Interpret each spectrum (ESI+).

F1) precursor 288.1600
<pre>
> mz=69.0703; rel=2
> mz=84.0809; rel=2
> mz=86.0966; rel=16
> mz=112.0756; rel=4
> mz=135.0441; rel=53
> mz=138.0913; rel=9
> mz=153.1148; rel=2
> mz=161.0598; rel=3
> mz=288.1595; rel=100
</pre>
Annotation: [M+H]+ of Piperanine (C17H21NO3); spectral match. O=C(C=CCCc1ccc2c(c1)OCO2)N1CCCCC1. Class: Organoheterocyclic compounds > Benzodioxoles. tR 8.1 min.
Assigned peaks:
69.0703: C5H9+
84.0809: C5H10N+ tetrahydropyridinium (piperidine type)
86.0966: C5H12N+ from *N1CCCCC1
112.0756: C6H10NO+ from *C(=O)N1CCCCC1
135.0441: C8H7O2+ methylenedioxybenzyl or methoxybenzoyl
138.0913: C8H12NO+ from *C=CC(=O)N1CCCCC1
161.0598: C10H9O2+
288.1595: precursor

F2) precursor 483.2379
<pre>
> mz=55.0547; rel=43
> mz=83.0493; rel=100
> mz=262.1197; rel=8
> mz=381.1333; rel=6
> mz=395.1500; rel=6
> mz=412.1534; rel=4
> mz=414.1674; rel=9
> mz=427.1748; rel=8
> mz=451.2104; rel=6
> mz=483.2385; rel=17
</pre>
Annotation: Ion formula C28H35O7+; adduct and structure open. Class: Tannins. tR 10.1 min.
Assigned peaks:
55.0547: C4H7+
83.0493: C5H7O+
381.1333: C22H21O6+
395.1500: C23H23O6+ (C5H12O lost)
427.1748: C24H27O7+ (C4H8 lost)
451.2104: C27H31O6+ (CH4O lost)
483.2385: precursor
Structure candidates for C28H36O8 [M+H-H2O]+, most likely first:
Angeloylgomisin H, CC=C(C)C(=O)Oc1c(OC)c(OC)cc2c1-c1c(cc(OC)c(OC)c1OC)CC(C)(O)C(C)C2 (0.11)
none of these (0.89)

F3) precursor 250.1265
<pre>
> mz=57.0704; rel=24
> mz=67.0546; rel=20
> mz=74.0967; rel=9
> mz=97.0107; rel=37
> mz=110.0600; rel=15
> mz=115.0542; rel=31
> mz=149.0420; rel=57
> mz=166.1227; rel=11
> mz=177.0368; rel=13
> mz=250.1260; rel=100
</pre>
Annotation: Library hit: N-(2-methylpropyl)-6-thiophen-2-ylhexa-2,4-dienamide; C14H19NOS; [M+H]+; CC(C)CNC(=O)C=CC=CCc1cccs1. Belongs to Fatty Acyls. tR 8.4 min.
Assigned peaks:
57.0704: C4H9+ from *CC(C)C
67.0546: C5H7+
74.0967: C4H12N+ from *NCC(C)C
97.0107: C5H5S+ from *Cc1cccs1
110.0600: C6H8NO+
115.0542: C9H7+
149.0420: C9H9S+ from *C=CC=CCc1cccs1
166.1227: C10H16NO+ from *CC=CC=CC(=O)NCC(C)C
177.0368: C10H9OS+ from *C(=O)C=CC=CCc1cccs1
250.1260: precursor

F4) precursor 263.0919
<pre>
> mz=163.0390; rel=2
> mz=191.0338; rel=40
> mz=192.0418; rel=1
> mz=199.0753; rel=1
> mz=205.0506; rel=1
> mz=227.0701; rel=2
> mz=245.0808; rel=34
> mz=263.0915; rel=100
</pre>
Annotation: Likely formula C14H14O5 ([M+H]+, ion C14H15O5+). tR 0.8 min.
Assigned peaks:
163.0390: C9H7O3+
191.0338: C10H7O4+ (C4H8O lost)
227.0701: C14H11O3+ (2 H2O lost)
245.0808: C14H13O4+ (H2O lost)
263.0915: precursor

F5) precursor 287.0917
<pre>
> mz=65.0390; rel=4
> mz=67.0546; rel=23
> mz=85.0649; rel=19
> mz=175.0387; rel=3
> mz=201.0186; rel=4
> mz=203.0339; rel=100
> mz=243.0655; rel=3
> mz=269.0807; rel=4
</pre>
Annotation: Likely formula C16H14O5 ([M+H]+, ion C16H15O5+). tR 2.7 min.
Assigned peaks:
65.0390: C5H5+
67.0546: C5H7+
85.0649: C5H9O+
203.0339: C11H7O4+ (C5H8O lost)
269.0807: C16H13O4+ (H2O lost)
Structure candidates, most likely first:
Heraclenin, CC1(C)OC1COc1c2occc2cc2ccc(=O)oc12 as [M+H]+ (0.27)
HY-N3480, C=C(C)C(O)COc1c2occc2cc2ccc(=O)oc12 as [M+H]+ (0.07)
Heraclenol, CC(C)(O)C(O)COc1c2occc2cc2ccc(=O)oc12 as [M+H-H2O]+ (0.05)
none of these (0.61)

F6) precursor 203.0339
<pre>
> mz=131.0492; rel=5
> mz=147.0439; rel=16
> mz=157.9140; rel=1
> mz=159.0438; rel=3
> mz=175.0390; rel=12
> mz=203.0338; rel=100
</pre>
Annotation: Ion formula C11H7O4+; adduct and structure open. Class: Coumarins and derivatives. tR 7.9 min.
Assigned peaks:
131.0492: C9H7O+ (C2O3 lost)
147.0439: C9H7O2+ (C2O2 lost)
159.0438: C10H7O2+ (CO2 lost)
175.0390: C10H7O3+ (CO lost)
203.0338: precursor

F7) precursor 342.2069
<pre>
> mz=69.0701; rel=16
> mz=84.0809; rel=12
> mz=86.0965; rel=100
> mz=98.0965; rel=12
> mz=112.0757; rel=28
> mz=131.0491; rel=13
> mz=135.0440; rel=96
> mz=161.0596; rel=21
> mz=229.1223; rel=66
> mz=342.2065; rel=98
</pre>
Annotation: Level 2: Pipernonaline | C21H27NO3 | [M+H]+ | O=C(C=CCCCCC=Cc1ccc2c(c1)OCO2)N1CCCCC1. Compound class: Organoheterocyclic compounds / Benzodioxoles. tR 12.4 min.
Assigned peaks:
69.0701: C5H9+
84.0809: C5H10N+ tetrahydropyridinium (piperidine type)
86.0965: C5H12N+ from *N1CCCCC1
98.0965: C6H12N+
112.0757: C6H10NO+ from *C(=O)N1CCCCC1
131.0491: C9H7O+
135.0440: C8H7O2+
161.0596: C10H9O2+ from *CC=Cc1ccc2c(c1)OCO2
229.1223: C15H17O2+ from *C=CCCCCC=Cc1ccc2c(c1)OCO2
342.2065: precursor

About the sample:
MS platform: Q Exactive
Preparation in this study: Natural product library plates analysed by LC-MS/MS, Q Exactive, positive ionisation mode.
Material: natural product library plate
Method: Q Exactive, positive mode
Title: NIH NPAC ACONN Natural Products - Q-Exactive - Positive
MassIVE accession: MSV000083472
